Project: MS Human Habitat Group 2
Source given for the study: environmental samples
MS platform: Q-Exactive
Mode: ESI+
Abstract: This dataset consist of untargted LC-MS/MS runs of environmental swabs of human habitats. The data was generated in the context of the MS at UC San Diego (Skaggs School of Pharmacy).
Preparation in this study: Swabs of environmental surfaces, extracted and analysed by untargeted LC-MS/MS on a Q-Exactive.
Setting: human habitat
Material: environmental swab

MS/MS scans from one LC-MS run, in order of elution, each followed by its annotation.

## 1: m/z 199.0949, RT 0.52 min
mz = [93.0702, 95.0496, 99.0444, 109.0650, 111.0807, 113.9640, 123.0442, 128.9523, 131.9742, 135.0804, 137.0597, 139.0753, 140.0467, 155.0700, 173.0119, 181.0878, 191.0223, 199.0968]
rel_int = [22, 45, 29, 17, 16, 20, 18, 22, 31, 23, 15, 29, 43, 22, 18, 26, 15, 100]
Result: Assigned ions: 155.0700 C8H11O3+, 139.0753 C8H11O2+, 99.0444 C5H7O2+, 95.0496 C6H7O+. Composition C10H15O4+; not identified further. (p = 0.91)

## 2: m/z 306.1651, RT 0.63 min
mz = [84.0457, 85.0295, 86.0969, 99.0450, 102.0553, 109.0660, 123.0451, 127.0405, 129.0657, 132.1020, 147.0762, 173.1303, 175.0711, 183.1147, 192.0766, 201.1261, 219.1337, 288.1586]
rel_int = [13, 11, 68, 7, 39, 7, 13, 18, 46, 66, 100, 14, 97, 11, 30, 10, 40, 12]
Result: Fragments: 175.0711 C6H11N2O4+, 147.0762 C5H11N2O3+, 86.0969 C5H12N+. Likely formula C12H23N3O6 ([M+H]+, ion C12H24N3O6+). Class: Polypeptides. (p = 0.96).
Ranked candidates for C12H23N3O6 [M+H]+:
Ser-Ser-Leu, CC(C)CC(NC(=O)C(CO)NC(=O)C(N)CO)C(=O)O (0.49)
Ser-Ser-Ile, CCC(C)C(NC(=O)C(CO)NC(=O)C(N)CO)C(=O)O (0.10)
other (0.41)

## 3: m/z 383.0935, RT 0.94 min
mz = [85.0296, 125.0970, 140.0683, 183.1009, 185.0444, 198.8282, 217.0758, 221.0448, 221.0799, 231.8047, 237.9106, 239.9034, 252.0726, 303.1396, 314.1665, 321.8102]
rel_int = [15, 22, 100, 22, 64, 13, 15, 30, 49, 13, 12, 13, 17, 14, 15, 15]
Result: Not annotated.

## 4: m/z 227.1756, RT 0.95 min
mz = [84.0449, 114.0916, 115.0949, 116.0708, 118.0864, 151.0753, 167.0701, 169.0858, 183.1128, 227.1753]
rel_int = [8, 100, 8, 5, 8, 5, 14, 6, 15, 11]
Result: Main product ions: 183.1128 C9H15N2O2+, 118.0864 C5H12NO2+, 114.0916 C6H12NO+, 84.0449 C4H6NO+. Composition C12H23N2O2+; not identified further. Class: Carboxylic acids and derivatives. (p = 0.92)

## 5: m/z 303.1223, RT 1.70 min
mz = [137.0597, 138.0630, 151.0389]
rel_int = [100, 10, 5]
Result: Fragment formulas: 151.0389 C8H7O3+, 137.0597 C8H9O2+. Likely formula C17H18O5 ([M+H]+, ion C17H19O5+). (p = 0.98)

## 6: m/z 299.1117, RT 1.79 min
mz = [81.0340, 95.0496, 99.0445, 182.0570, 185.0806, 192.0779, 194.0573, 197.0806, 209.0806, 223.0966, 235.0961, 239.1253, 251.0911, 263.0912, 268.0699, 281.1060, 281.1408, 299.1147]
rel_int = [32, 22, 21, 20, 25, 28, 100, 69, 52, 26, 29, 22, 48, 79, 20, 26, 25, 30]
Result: Peaks explained: 263.0912 C14H15O5+, 251.0911 C13H15O5+, 209.0806 C11H13O4+, 197.0806 C10H13O4+. Composition C14H19O7+; not identified further. (p = 0.98)

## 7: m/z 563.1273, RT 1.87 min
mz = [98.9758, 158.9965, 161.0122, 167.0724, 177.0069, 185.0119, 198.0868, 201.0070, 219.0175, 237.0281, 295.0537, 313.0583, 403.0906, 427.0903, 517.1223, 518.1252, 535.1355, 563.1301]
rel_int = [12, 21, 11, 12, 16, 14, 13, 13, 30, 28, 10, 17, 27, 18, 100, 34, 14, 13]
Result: No confident match or formula.

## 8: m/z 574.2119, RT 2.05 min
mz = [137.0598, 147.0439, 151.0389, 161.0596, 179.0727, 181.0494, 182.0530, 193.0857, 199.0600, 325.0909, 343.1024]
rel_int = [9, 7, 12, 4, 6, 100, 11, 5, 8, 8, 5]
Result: Main product ions: 181.0494 C9H9O4+, 151.0389 C8H7O3+, 137.0598 C8H9O2+. Likely formula C25H32O14 ([M+NH4]+, ion C25H36NO14+). Class: Tannins. (p = 0.97)

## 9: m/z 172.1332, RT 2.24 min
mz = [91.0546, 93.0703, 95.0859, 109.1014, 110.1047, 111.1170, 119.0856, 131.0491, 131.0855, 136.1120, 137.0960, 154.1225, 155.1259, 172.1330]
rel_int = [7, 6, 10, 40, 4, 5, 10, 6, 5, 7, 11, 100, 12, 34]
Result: Main product ions: 154.1225 C9H16NO+, 137.0960 C9H13O+, 136.1120 C9H14N+, 119.0856 C9H11+, 109.1014 C8H13+, 95.0859 C7H11+. Composition C9H18NO2+; not identified further. (p = 1.00)

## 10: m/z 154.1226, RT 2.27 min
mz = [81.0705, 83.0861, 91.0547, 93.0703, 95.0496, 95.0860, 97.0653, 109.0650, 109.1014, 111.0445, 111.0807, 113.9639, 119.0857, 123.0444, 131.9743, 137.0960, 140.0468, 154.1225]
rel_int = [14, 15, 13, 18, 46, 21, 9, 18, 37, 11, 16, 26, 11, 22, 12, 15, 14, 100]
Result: Assigned ions: 109.1014 C8H13+, 95.0860 C7H11+, 95.0496 C6H7O+. Composition C9H16NO+; not identified further. (p = 0.96) Co-elutes with 9, which gives this ion as a fragment: possibly formed in the source.

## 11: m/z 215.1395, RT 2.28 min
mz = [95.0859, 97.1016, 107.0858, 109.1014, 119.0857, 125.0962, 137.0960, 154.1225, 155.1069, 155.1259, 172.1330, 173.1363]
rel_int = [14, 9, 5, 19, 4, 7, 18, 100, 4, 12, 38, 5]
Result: Peaks explained: 172.1330 C9H18NO2+, 154.1225 C9H16NO+, 137.0960 C9H13O+, 109.1014 C8H13+. Likely formula C10H18N2O3 ([M+H]+, ion C10H19N2O3+). (p = 0.95).
Ranked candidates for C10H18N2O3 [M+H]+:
Dethiobiotin, CC1NC(=O)NC1CCCCCC(=O)O (0.39)
2-[1-[(carbamoylamino)methyl]cyclohexyl]acetic acid, NC(=O)NCC1(CC(=O)O)CCCCC1 (0.04)
other (0.57)

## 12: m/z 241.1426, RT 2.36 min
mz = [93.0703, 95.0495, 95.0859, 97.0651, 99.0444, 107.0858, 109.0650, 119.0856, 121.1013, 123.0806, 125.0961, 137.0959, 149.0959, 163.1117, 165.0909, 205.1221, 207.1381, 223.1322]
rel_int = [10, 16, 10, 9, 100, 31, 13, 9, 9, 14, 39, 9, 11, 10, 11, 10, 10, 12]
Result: Fragments: 109.0650 C7H9O+, 107.0858 C8H11+, 99.0444 C5H7O2+, 95.0495 C6H7O+. Likely formula C13H20O4 ([M+H]+, ion C13H21O4+). (p = 0.82).
Ranked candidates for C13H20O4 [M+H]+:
6,6-dimethylundecane-2,5,7,10-tetrone, CC(=O)CCC(=O)C(C)(C)C(=O)CCC(C)=O (in silico) (0.13)
tridecane-2,5,9,12-tetrone, CC(=O)CCC(=O)CCCC(=O)CCC(C)=O (0.08)
CC12CCC3(OO1)C(C)(C)CCC(=O)C3(C)O2 (0.03)
other (0.76)

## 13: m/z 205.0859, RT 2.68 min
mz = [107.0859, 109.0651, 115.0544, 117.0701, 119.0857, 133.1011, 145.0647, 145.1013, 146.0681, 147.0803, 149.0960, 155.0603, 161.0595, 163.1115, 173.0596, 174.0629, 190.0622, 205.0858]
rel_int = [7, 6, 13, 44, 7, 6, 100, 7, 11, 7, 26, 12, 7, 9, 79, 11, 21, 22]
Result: Assigned ions: 173.0596 C11H9O2+, 149.0960 C10H13O+, 145.0647 C10H9O+, 117.0701 C9H9+. Composition C12H13O3+; not identified further. (p = 1.00)

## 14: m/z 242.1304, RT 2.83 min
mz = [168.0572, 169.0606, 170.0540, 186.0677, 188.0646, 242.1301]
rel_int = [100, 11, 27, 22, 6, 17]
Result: Peaks explained: 186.0677 C9H13ClNO+, 168.0572 C9H11ClN+. Best structure, with high confidence: threo-Dihydrobupropion, CC(NC(C)(C)C)C(O)c1cccc(Cl)c1 (C13H20ClNO, [M+H]+). Class: Benzene and substituted derivatives. (p = 0.96).
Ranked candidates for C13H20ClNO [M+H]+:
threo-Dihydrobupropion, CC(NC(C)(C)C)C(O)c1cccc(Cl)c1 (0.96)
other (0.04)

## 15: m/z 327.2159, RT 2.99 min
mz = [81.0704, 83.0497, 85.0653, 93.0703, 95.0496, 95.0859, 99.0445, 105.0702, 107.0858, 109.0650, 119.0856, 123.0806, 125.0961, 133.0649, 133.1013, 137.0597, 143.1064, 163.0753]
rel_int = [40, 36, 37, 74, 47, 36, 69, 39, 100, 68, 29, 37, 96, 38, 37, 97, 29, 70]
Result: Fragments: 137.0597 C8H9O2+, 107.0858 C8H11+, 99.0445 C5H7O2+, 93.0703 C7H9+. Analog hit: Sterebin A | CC(=O)C=CC1C(C)(O)C(O)C(O)C2C(C)(C)CCCC21C | [M+H]+ | delta +15.9949 | +O. Ion C18H31O5+, neutral C18H30O5. The scaffold is a hypothesis.

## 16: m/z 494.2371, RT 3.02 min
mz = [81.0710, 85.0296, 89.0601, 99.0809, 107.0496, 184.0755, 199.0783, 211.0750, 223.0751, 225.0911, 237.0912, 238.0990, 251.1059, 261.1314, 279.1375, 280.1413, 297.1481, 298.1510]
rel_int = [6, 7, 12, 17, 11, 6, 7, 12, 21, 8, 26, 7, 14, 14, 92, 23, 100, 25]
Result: Assigned ions: 297.1481 C19H21O3+, 237.0912 C16H13O2+, 223.0751 C15H11O2+. Likely formula C25H32O9 ([M+NH4]+, ion C25H36NO9+). (p = 0.99)

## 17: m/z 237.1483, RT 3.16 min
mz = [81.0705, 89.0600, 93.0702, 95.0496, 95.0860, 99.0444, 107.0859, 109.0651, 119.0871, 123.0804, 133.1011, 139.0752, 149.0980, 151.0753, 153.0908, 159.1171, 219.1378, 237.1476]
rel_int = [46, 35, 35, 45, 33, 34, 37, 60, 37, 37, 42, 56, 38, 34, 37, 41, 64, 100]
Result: Assigned ions: 219.1378 C14H19O2+, 139.0752 C8H11O2+, 109.0651 C7H9O+, 81.0705 C6H9+. Composition C14H21O3+; not identified further. (p = 1.00)

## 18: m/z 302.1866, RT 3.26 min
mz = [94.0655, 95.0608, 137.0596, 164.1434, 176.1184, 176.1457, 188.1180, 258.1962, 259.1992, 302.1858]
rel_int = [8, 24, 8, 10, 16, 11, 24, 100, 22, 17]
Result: Assigned ions: 258.1962 C16H24N3+, 188.1180 C11H14N3+, 176.1184 C10H14N3+, 95.0608 C5H7N2+. Formula only (level 4): C17H23N3O2, [M+H]+.

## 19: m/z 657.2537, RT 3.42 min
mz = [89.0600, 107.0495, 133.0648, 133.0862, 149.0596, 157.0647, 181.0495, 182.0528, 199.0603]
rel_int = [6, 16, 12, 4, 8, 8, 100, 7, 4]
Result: Fragments: 181.0495 C9H9O4+, 107.0495 C7H7O+. Composition C34H41O13+; not identified further. Class: Tannins. (p = 0.99)

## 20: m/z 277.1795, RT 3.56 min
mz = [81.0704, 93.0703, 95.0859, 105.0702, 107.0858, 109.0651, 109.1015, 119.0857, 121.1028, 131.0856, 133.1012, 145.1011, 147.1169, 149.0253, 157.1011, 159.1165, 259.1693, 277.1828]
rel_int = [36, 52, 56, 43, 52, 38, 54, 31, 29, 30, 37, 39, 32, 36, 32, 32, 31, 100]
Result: Assigned ions: 109.1015 C8H13+, 107.0858 C8H11+, 95.0859 C7H11+, 93.0703 C7H9+. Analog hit: 7alpha-Hydroxydehydrocostus lactone | C=C1CCC2(O)C(=C)C(=O)OC2C2C(=C)CCC12 | [M+H]+ | delta +30.0470 | +C2H6. That gives C17H24O3 ([M+H]+). Treat the relationship as a lead only.

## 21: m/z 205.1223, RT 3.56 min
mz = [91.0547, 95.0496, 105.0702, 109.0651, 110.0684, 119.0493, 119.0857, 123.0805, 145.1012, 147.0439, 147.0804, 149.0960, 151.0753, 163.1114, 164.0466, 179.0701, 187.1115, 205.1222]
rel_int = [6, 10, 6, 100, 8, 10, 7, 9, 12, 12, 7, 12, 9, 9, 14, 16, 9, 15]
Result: Fragments: 149.0960 C10H13O+, 147.0439 C9H7O2+, 145.1012 C11H13+, 109.0651 C7H9O+. Composition C13H17O2+; not identified further. (p = 1.00)

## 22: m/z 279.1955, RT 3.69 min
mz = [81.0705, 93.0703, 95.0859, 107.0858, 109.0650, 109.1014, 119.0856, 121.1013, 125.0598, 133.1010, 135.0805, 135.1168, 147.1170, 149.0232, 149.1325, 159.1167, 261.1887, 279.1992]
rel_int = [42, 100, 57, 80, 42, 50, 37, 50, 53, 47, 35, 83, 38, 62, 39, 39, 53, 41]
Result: Fragments: 135.1168 C10H15+, 125.0598 C7H9O2+, 109.1014 C8H13+, 107.0858 C8H11+, 95.0859 C7H11+, 93.0703 C7H9+. Composition C17H27O3+; not identified further. (p = 1.00)

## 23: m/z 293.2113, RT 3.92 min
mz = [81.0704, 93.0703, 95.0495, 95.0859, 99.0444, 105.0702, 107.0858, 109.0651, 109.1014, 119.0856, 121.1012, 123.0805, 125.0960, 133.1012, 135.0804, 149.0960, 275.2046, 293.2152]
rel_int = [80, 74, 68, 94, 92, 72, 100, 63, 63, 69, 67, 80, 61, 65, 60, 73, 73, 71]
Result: No annotation.

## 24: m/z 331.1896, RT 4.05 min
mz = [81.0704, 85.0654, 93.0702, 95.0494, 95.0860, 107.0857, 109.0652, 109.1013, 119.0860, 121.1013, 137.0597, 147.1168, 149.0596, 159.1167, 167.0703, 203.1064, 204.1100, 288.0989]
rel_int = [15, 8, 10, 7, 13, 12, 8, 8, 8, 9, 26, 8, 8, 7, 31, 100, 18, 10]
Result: Unknown.

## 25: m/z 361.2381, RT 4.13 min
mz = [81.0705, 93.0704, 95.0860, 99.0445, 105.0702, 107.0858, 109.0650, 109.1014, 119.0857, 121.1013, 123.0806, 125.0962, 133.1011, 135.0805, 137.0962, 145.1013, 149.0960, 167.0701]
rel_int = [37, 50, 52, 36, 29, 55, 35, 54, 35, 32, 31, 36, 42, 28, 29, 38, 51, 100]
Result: Assigned ions: 167.0701 C9H11O3+, 109.1014 C8H13+, 107.0858 C8H11+, 95.0860 C7H11+. Composition C22H33O4+; not identified further. (p = 0.99)

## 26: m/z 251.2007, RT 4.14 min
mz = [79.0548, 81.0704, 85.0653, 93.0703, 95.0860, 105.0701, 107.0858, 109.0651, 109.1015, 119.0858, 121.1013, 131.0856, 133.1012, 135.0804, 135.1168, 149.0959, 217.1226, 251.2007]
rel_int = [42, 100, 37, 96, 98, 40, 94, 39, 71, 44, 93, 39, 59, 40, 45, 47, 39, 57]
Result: Peaks explained: 107.0858 C8H11+, 95.0860 C7H11+, 93.0703 C7H9+, 81.0704 C6H9+. Composition C16H27O2+; not identified further. (p = 1.00)

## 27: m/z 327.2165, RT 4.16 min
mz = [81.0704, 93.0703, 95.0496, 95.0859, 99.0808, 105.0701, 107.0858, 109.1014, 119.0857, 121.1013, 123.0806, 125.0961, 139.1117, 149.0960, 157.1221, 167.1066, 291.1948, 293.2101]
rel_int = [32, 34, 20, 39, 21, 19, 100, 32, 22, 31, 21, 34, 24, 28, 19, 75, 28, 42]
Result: Assigned ions: 167.1066 C10H15O2+, 109.1014 C8H13+, 107.0858 C8H11+, 95.0859 C7H11+, 93.0703 C7H9+, 81.0704 C6H9+. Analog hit: FA 18:3;O2 | [M+H-H2O]+ | delta +34.0055 | +H2O2. Ion formula C18H31O5+. Treat the relationship as a lead only.

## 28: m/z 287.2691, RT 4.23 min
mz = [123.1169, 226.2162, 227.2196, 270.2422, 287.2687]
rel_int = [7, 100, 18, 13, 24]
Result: Peaks explained: 270.2422 C16H32NO2+, 226.2162 C14H28NO+, 123.1169 C9H15+. Likely formula C16H34N2O2 ([M+H]+, ion C16H35N2O2+). (p = 0.99).
Ranked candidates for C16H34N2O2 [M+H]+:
N-[2-(2-hydroxyethylamino)ethyl]dodecanamide, CCCCCCCCCCCC(=O)NCCNCCO (0.24)
other (0.76)

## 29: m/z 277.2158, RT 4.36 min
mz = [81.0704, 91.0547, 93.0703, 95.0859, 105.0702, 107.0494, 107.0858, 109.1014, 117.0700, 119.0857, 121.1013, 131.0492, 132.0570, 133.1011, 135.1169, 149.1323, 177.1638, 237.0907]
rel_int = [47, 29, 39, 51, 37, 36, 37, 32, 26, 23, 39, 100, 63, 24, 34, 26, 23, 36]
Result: Not annotated.
